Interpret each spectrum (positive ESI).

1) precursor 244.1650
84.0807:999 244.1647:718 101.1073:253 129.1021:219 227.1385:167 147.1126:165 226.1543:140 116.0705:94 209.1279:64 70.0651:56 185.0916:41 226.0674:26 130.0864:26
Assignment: Formula C11H21N3O3, ion [M+H]+. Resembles Lysylproline (O=C(C(N)CCCCN)N1CCCC1C(=O)O) but not peak for peak; possibly an isomer. RT = 119 s.
Fragment ions: 244.1647 C11H22N3O3+ precursor; 227.1385 C11H19N2O3+; 226.1543 C11H20N3O2+; 209.1279 C11H17N2O2+; 147.1126 C6H15N2O2+; 130.0864 C6H12NO2+; 129.1021 C6H13N2O+; 116.0705 C5H10NO2+; 101.1073 C5H13N2+; 84.0807 C5H10N+; 70.0651 C4H8N+

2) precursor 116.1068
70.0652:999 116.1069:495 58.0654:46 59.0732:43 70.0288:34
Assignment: Composition C6H14NO+; not identified further. Estimated probability 1.00. RT = 119 s.
Fragment ions: 116.1069 C6H14NO+ precursor; 70.0652 C4H8N+; 58.0654 C3H8N+
Possible structures for C6H14NO [M]+ (probability): 34% Acetonyltrimethylammonium, CC(=O)C[N+](C)(C)C; 66% something else

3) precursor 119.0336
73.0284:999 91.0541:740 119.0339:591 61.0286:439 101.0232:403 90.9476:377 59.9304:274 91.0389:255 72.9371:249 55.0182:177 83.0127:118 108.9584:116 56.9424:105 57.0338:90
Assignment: C4H7O4+; most likely C4H6O4 as [M+H]+. No structure assigned. Estimated probability 0.94. RT = 122 s.
Fragment ions: 119.0339 C4H7O4+ precursor; 101.0232 C4H5O3+; 91.0389 C3H7O3+; 83.0127 C4H3O2+; 73.0284 C3H5O2+; 61.0286 C2H5O2+; 57.0338 C3H5O+; 55.0182 C3H3O+
Possible structures for C4H6O4 [M+H]+ (probability): 24% Erythronolactone, O=C1OCC(O)C1O; 6% 3-hydroxy-4-(hydroxymethyl)oxetan-2-one, O=C1OC(CO)C1O; 5% Methylmalonic acid, CC(C(=O)O)C(=O)O; 65% something else

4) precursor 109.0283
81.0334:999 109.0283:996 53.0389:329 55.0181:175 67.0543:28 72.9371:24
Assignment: Composition C6H5O2+; not identified further. Estimated probability 1.00. RT = 122 s.
Fragment ions: 109.0283 C6H5O2+ precursor; 81.0334 C5H5O+; 55.0181 C3H3O+; 53.0389 C4H5+

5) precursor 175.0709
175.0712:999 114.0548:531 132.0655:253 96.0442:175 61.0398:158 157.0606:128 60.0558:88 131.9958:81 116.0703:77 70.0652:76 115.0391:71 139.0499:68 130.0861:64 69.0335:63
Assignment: C6H11N2O4+; most likely C6H10N2O4 as [M+H]+. No structure assigned. Estimated probability 0.76. RT = 123 s.
Fragment ions: 175.0712 C6H11N2O4+ precursor; 157.0606 C6H9N2O3+; 139.0499 C6H7N2O2+; 132.0655 C5H10NO3+; 116.0703 C5H10NO2+; 115.0391 C5H7O3+; 114.0548 C5H8NO2+; 96.0442 C5H6NO+; 70.0652 C4H8N+; 69.0335 C4H5O+
Possible structures for C6H10N2O4 [M+H]+ (probability): 6% NC1=NC2OC(CO)C(O)C2O1; 6% O=C1NC2OC(CO)C(O)C2N1; 88% something else

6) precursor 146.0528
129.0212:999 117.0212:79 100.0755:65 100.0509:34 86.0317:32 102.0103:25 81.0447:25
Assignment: No confident match or formula. RT = 124 s

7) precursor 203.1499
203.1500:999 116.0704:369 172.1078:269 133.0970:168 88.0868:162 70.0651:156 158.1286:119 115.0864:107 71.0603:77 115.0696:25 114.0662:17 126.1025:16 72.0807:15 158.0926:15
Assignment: Level 2: Symmetric dimethylarginine | C8H18N4O2 | [M+H]+ | CN=C(NC)NCCCC(N)C(=O)O Could also be N,N-dimethylarginine (CN(C)C(N)=NCCCC(N)C(=O)O). RT = 125 s.
Fragment ions: 203.1500 C8H19N4O2+ precursor; 172.1078 C7H14N3O2+; 158.1286 C7H16N3O+; 133.0970 C5H13N2O2+; 126.1025 C6H12N3+; 116.0704 C5H10NO2+; 115.0864 C5H11N2O+; 88.0868 C3H10N3+; 72.0807 C4H10N+; 71.0603 C3H7N2+; 70.0651 C4H8N+

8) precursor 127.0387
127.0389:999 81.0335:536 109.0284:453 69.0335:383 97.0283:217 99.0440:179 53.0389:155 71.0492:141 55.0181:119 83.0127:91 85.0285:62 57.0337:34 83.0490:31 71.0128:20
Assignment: Level 3: related to the [M+H-H2O]+ ion of Monomethyl glutaric acid, COC(=O)CCCC(=O)O, with -H2 (-2.0157 Da). That gives C6H7O3+. The link is tentative. RT = 127 s.
Fragment ions: 127.0389 C6H7O3+ precursor; 109.0284 C6H5O2+; 99.0440 C5H7O2+; 97.0283 C5H5O2+; 85.0285 C4H5O2+; 83.0490 C5H7O+; 83.0127 C4H3O2+; 81.0335 C5H5O+; 71.0492 C4H7O+; 71.0128 C3H3O2+; 69.0335 C4H5O+; 57.0337 C3H5O+; 55.0181 C3H3O+; 53.0389 C4H5+

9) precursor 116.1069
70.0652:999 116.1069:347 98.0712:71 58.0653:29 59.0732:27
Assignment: Composition C6H14NO+; not identified further. Estimated probability 1.00. RT = 127 s.
Fragment ions: 116.1069 C6H14NO+ precursor; 70.0652 C4H8N+
Possible structures for C6H14NO [M]+ (probability): 34% Acetonyltrimethylammonium, CC(=O)C[N+](C)(C)C; 66% something else

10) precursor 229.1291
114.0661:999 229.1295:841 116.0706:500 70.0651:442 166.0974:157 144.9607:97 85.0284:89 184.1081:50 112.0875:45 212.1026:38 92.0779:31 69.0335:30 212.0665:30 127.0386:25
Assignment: [M+H]+ of N(delta)-(5-Methyl-4-oxo-2-imidazolin-2-yl)ornithine (C9H16N4O3); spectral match. CC1N=C(NCCCC(N)C(=O)O)NC1=O Could also be Cc1[nH]c(NCCCC(N)C(=O)O)nc1O. Class: Carboxylic acids and derivatives. RT = 128 s.
Fragment ions: 229.1295 C9H17N4O3+ precursor; 212.1026 C9H14N3O3+; 184.1081 C8H14N3O2+; 166.0974 C8H12N3O+; 116.0706 C5H10NO2+; 114.0661 C4H8N3O+; 70.0651 C4H8N+

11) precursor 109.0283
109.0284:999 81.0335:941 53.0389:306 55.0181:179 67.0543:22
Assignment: Composition C6H5O2+; not identified further. Estimated probability 1.00. RT = 129 s.
Fragment ions: 109.0284 C6H5O2+ precursor; 81.0335 C5H5O+; 55.0181 C3H3O+; 53.0389 C4H5+

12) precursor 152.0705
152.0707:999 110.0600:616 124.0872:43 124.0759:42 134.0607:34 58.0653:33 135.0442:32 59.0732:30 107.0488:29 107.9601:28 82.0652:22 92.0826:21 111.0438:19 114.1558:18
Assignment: Composition C8H10NO2+; not identified further. Estimated probability 1.00. RT = 130 s.
Fragment ions: 152.0707 C8H10NO2+ precursor; 135.0442 C8H7O2+; 134.0607 C8H8NO+; 124.0759 C7H10NO+; 110.0600 C6H8NO+; 107.0488 C7H7O+

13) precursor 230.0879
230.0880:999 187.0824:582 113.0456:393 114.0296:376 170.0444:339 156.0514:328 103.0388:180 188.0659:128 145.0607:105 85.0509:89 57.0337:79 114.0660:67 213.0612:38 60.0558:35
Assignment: C7H12N5O4+; most likely C7H11N5O4 as [M+H]+. No structure assigned. Estimated probability 0.75. RT = 131 s.
Fragment ions: 230.0880 C7H12N5O4+ precursor; 213.0612 C7H9N4O4+; 188.0659 C6H10N3O4+; 187.0824 C6H11N4O3+; 145.0607 C5H9N2O3+; 114.0660 C4H8N3O+; 114.0296 C3H4N3O2+; 103.0388 C4H7O3+; 57.0337 C3H5O+

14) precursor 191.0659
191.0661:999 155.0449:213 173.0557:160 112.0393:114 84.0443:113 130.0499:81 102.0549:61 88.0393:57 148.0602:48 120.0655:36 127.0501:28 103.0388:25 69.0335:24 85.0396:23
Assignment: C6H11N2O5+; most likely C6H10N2O5 as [M+H]+. No structure assigned. Estimated probability 0.91. RT = 131 s.
Fragment ions: 191.0661 C6H11N2O5+ precursor; 173.0557 C6H9N2O4+; 155.0449 C6H7N2O3+; 148.0602 C5H10NO4+; 130.0499 C5H8NO3+; 127.0501 C5H7N2O2+; 120.0655 C4H10NO3+; 112.0393 C5H6NO2+; 103.0388 C4H7O3+; 102.0549 C4H8NO2+; 88.0393 C3H6NO2+; 85.0396 C3H5N2O+; 84.0443 C4H6NO+; 69.0335 C4H5O+

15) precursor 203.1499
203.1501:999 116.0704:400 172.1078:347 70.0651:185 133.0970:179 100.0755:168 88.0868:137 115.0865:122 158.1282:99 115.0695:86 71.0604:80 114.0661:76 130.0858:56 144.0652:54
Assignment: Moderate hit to Symmetric dimethylarginine, CN=C(NC)NCCCC(N)C(=O)O; C8H18N4O2 as [M+H]+. The formula is firmer than the structure. Alternative with the same formula: N,N-dimethylarginine (CN(C)C(N)=NCCCC(N)C(=O)O). Class: Organic acids and derivatives > Carboxylic acids and derivatives. RT = 132 s.
Fragment ions: 203.1501 C8H19N4O2+ precursor; 172.1078 C7H14N3O2+; 158.1282 C7H16N3O+; 133.0970 C5H13N2O2+; 116.0704 C5H10NO2+; 115.0865 C5H11N2O+; 88.0868 C3H10N3+; 71.0604 C3H7N2+; 70.0651 C4H8N+

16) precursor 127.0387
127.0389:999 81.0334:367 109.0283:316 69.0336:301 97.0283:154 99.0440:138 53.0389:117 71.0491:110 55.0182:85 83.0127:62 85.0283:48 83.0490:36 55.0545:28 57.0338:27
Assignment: Level 3: related to the [M+H-H2O]+ ion of Monomethyl glutaric acid, COC(=O)CCCC(=O)O, with -H2 (-2.0157 Da). That gives C6H7O3+. The link is tentative. RT = 134 s.
Fragment ions: 127.0389 C6H7O3+ precursor; 109.0283 C6H5O2+; 99.0440 C5H7O2+; 97.0283 C5H5O2+; 85.0283 C4H5O2+; 83.0490 C5H7O+; 83.0127 C4H3O2+; 81.0334 C5H5O+; 71.0491 C4H7O+; 69.0336 C4H5O+; 57.0338 C3H5O+; 55.0545 C4H7+; 55.0182 C3H3O+; 53.0389 C4H5+

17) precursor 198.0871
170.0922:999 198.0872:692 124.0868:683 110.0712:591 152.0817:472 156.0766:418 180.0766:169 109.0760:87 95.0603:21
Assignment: C8H12N3O3+; most likely C8H11N3O3 as [M+H]+. No structure assigned. Likely class: Carboxylic acids and derivatives. Estimated probability 0.99. RT = 134 s.
Fragment ions: 198.0872 C8H12N3O3+ precursor; 180.0766 C8H10N3O2+; 170.0922 C7H12N3O2+; 156.0766 C6H10N3O2+; 152.0817 C7H10N3O+; 124.0868 C6H10N3+; 110.0712 C5H8N3+; 109.0760 C6H9N2+

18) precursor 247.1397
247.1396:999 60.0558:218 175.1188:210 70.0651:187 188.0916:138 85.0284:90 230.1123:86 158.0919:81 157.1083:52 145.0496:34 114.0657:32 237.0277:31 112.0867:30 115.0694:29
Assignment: C9H19N4O4+; most likely C9H18N4O4 as [M+H]+. No structure assigned. Likely class: Carboxylic acids and derivatives. Estimated probability 0.97. RT = 134 s.
Fragment ions: 247.1396 C9H19N4O4+ precursor; 230.1123 C9H16N3O4+; 188.0916 C8H14NO4+; 175.1188 C6H15N4O2+; 158.0919 C6H12N3O2+; 157.1083 C6H13N4O+; 145.0496 C6H9O4+; 114.0657 C4H8N3O+; 112.0867 C5H10N3+; 85.0284 C4H5O2+; 70.0651 C4H8N+
Possible structures for C9H18N4O4 [M+H]+ (probability): 39% CC(OC(=O)C(N)CCCN=C(N)N)C(=O)O; 6% CC(O)C(=O)OC(=O)C(N)CCCN=C(N)N; 4% CCC(=O)OOC(=O)C(N)CCCN=C(N)N; 51% something else

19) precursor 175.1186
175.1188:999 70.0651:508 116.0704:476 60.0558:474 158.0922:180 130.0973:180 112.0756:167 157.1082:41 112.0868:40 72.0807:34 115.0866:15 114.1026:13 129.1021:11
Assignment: [M+H]+ of Arginine (C6H14N4O2); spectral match. N=C(N)NCCCC(N)C(=O)O Possibly an in-source product of scan 18. RT = 135 s.
Fragment ions: 175.1188 C6H15N4O2+ precursor; 158.0922 C6H12N3O2+; 157.1082 C6H13N4O+; 130.0973 C5H12N3O+; 116.0704 C5H10NO2+ (piece *CCCC(N)C(=O)O); 115.0866 C5H11N2O+; 114.1026 C5H12N3+; 112.0868 C5H10N3+; 72.0807 C4H10N+; 70.0651 C4H8N+

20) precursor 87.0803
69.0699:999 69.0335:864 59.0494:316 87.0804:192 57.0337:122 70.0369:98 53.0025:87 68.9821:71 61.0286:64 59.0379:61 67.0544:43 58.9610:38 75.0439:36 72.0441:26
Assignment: C5H11O+; most likely C5H10O as [M+H]+. No structure assigned. Likely class: Organooxygen compounds. Estimated probability 0.92. RT = 135 s.
Fragment ions: 87.0804 C5H11O+ precursor; 69.0699 C5H9+; 59.0494 C3H7O+; 57.0337 C3H5O+
Possible structures for C5H10O [M+H]+ (probability): 27% 2-methyl-3-buten-2-ol, C=CC(C)(C)O; 8% Cyclopentanol, OC1CCCC1; 3% 2-Pentanone, CCCC(C)=O; 3% Isovaleraldehyde, CC(C)CC=O; 3% 2-methylbutanal, CCC(C)C=O; 56% something else

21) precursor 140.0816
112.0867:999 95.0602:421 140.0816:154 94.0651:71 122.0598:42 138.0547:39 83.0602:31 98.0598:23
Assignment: C6H10N3O+; most likely C6H9N3O as [M+H]+. No structure assigned. Estimated probability 0.99. RT = 136 s.
Fragment ions: 140.0816 C6H10N3O+ precursor; 112.0867 C5H10N3+; 95.0602 C5H7N2+
Possible structures for C6H9N3O [M+H]+ (probability): 46% N-[2-(1H-imidazol-5-yl)ethyl]formamide, O=CNCCc1cnc[nH]1; 54% something else

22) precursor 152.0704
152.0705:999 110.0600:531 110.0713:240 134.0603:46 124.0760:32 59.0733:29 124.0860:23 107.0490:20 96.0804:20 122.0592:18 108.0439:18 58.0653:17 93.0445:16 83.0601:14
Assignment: Composition C8H10NO2+; not identified further. Estimated probability 1.00. RT = 137 s.
Fragment ions: 152.0705 C8H10NO2+ precursor; 134.0603 C8H8NO+; 124.0760 C7H10NO+; 110.0600 C6H8NO+
Possible structures for C8H9NO2 [M+H]+ (probability): 17% Acetaminophen, CC(=O)Nc1ccc(O)cc1; 83% something else

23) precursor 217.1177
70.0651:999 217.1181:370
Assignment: C9H17N2O4+; most likely C9H16N2O4 as [M+H]+. No structure assigned. Likely class: Carboxylic acids and derivatives. Estimated probability 1.00. RT = 137 s.
Fragment ions: 217.1181 C9H17N2O4+ precursor; 70.0651 C4H8N+
Possible structures for C9H16N2O4 [M+H]+ (probability): 47% prolylthreonine, CC(O)C(NC(=O)C1CCCN1)C(=O)O; 4% H-thr-pro-oh, CC(O)C(N)C(=O)N1CCCC1C(=O)O; 49% something else

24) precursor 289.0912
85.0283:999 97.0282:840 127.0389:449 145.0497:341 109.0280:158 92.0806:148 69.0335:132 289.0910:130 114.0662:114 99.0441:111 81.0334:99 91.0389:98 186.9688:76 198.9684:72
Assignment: Composition C12H17O8+; not identified further. Estimated probability 1.00. RT = 139 s.
Fragment ions: 289.0910 C12H17O8+ precursor; 145.0497 C6H9O4+; 127.0389 C6H7O3+; 109.0280 C6H5O2+; 99.0441 C5H7O2+; 97.0282 C5H5O2+; 91.0389 C3H7O3+; 85.0283 C4H5O2+; 81.0334 C5H5O+; 69.0335 C4H5O+

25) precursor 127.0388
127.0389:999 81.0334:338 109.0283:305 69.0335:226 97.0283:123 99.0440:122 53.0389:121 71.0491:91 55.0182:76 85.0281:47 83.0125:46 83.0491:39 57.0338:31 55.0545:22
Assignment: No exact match. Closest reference: Monomethyl glutaric acid, COC(=O)CCCC(=O)O ([M+H-H2O]+ 129.0546), shifted by -2.0157 (-H2). Ion formula C6H7O3+. The formula is firmer than the structure. Possibly an in-source product of scan 24. RT = 140 s.
Fragment ions: 127.0389 C6H7O3+ precursor; 109.0283 C6H5O2+; 99.0440 C5H7O2+; 97.0283 C5H5O2+; 85.0281 C4H5O2+; 83.0491 C5H7O+; 83.0125 C4H3O2+; 81.0334 C5H5O+; 71.0491 C4H7O+; 69.0335 C4H5O+; 57.0338 C3H5O+; 55.0545 C4H7+; 55.0182 C3H3O+; 53.0389 C4H5+

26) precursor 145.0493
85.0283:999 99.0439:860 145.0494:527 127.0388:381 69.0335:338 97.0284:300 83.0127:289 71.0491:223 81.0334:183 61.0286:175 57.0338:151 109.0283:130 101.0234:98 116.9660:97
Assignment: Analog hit: Monomethyl glutaric acid | COC(=O)CCCC(=O)O | [M+H-H2O]+ | delta +15.9949 | +O. That gives C6H9O4+. Probably an extra oxygen (hydroxylated or oxidized form); the site is not known. The link is tentative. RT = 141 s.
Fragment ions: 145.0494 C6H9O4+ precursor; 127.0388 C6H7O3+; 101.0234 C4H5O3+; 99.0439 C5H7O2+; 97.0284 C5H5O2+; 85.0283 C4H5O2+; 81.0334 C5H5O+; 71.0491 C4H7O+; 69.0335 C4H5O+; 61.0286 C2H5O2+; 57.0338 C3H5O+

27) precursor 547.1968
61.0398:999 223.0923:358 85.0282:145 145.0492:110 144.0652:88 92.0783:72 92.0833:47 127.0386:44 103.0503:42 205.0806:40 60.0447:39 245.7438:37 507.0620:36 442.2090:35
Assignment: C19H35N2O16+; most likely C19H34N2O16 as [M+H]+. No structure assigned. Likely class: Organooxygen compounds. Estimated probability 0.94. RT = 142 s.
Fragment ions: 223.0923 C7H15N2O6+; 145.0492 C6H9O4+; 144.0652 C6H10NO3+; 127.0386 C6H7O3+; 103.0503 C3H7N2O2+; 85.0282 C4H5O2+
Possible structures for C19H34N2O16 [M+H]+ (probability): 6% NC(=O)NC1OC(CO)C(OC2OC(CO)C(OC3OC(CO)C(O)C(O)C3O)C(O)C2O)C(O)C1O (in silico); 6% NC(=O)NC1OC(CO)C(OC2OC(CO)C(O)C(OC3OC(CO)C(O)C(O)C3O)C2O)C(O)C1O (in silico); 4% O=C(NC1OC(CO)C(O)C(O)C1O)NC1OC(CO)C(OC2OC(CO)C(O)C(O)C2O)C(O)C1O; 84% something else

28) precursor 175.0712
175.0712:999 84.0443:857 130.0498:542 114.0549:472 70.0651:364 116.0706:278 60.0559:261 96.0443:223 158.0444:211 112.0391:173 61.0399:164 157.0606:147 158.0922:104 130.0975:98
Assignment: Composition C6H11N2O4+; not identified further. Estimated probability 1.00. RT = 146 s.
Fragment ions: 175.0712 C6H11N2O4+ precursor; 158.0444 C6H8NO4+; 157.0606 C6H9N2O3+; 130.0498 C5H8NO3+; 116.0706 C5H10NO2+; 114.0549 C5H8NO2+; 112.0391 C5H6NO2+; 96.0443 C5H6NO+; 84.0443 C4H6NO+; 70.0651 C4H8N+

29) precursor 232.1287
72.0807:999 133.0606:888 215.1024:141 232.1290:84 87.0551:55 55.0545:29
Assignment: C9H18N3O4+; most likely C9H17N3O4 as [M+H]+. No structure assigned. Likely class: Carboxylic acids and derivatives. Estimated probability 1.00. RT = 147 s.
Fragment ions: 232.1290 C9H18N3O4+ precursor; 215.1024 C9H15N2O4+; 133.0606 C4H9N2O3+; 87.0551 C3H7N2O+; 72.0807 C4H10N+
Possible structures for C9H17N3O4 [M+H]+ (probability): 48% H-Val-Asn-OH, CC(C)C(N)C(=O)NC(CC(N)=O)C(=O)O; 52% something else

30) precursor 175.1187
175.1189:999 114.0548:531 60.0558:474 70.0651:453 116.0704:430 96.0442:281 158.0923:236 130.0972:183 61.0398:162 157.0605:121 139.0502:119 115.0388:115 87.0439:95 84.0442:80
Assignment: Composition C6H15N4O2+; not identified further. Possibly formed in the source. Estimated probability 1.00. RT = 149 s.
Fragment ions: 175.1189 C6H15N4O2+ precursor; 158.0923 C6H12N3O2+; 130.0972 C5H12N3O+; 116.0704 C5H10NO2+; 114.0548 C5H8NO2+; 96.0442 C5H6NO+; 87.0439 C4H7O2+; 84.0442 C4H6NO+; 70.0651 C4H8N+

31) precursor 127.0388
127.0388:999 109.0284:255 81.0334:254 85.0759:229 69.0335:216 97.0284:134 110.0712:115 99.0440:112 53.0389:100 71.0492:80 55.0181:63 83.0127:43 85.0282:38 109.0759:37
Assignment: Composition C6H7O3+; not identified further. Estimated probability 1.00. RT = 154 s.
Fragment ions: 127.0388 C6H7O3+ precursor; 109.0284 C6H5O2+; 99.0440 C5H7O2+; 97.0284 C5H5O2+; 85.0282 C4H5O2+; 83.0127 C4H3O2+; 81.0334 C5H5O+; 71.0492 C4H7O+; 69.0335 C4H5O+; 55.0181 C3H3O+; 53.0389 C4H5+

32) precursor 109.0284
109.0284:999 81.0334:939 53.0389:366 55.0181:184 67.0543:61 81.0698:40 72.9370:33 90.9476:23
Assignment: Composition C6H5O2+; not identified further. Estimated probability 1.00. RT = 154 s.
Fragment ions: 109.0284 C6H5O2+ precursor; 81.0334 C5H5O+; 55.0181 C3H3O+; 53.0389 C4H5+
Possible structures (probability): 27% 1,4-benzoquinone, O=C1C=CC(=O)C=C1 as [M+H]+; 10% 5-Hydroxymethyl-2-furancarboxaldehyde, O=Cc1ccc(CO)o1 as [M+H-H2O]+; 6% 1,2-Benzoquinone, O=C1C=CC=CC1=O as [M+H]+; 57% something else

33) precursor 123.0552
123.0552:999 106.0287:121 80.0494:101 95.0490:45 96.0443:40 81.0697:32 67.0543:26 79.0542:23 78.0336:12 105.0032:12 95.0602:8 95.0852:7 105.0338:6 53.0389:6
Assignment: Composition C6H7N2O+; not identified further. Likely class: Pyridines and derivatives. Estimated probability 1.00. RT = 155 s.
Fragment ions: 123.0552 C6H7N2O+ precursor; 106.0287 C6H4NO+; 96.0443 C5H6NO+; 95.0602 C5H7N2+; 80.0494 C5H6N+; 78.0336 C5H4N+; 67.0543 C5H7+; 53.0389 C4H5+

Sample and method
Source: Homo sapiens
Preparation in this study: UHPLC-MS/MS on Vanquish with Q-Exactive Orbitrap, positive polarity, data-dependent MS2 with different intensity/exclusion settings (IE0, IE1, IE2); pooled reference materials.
Run details: method: LC-MS/MS positive, data-dependent MS2 setting IE2; material: vaginal fluid
Dataset: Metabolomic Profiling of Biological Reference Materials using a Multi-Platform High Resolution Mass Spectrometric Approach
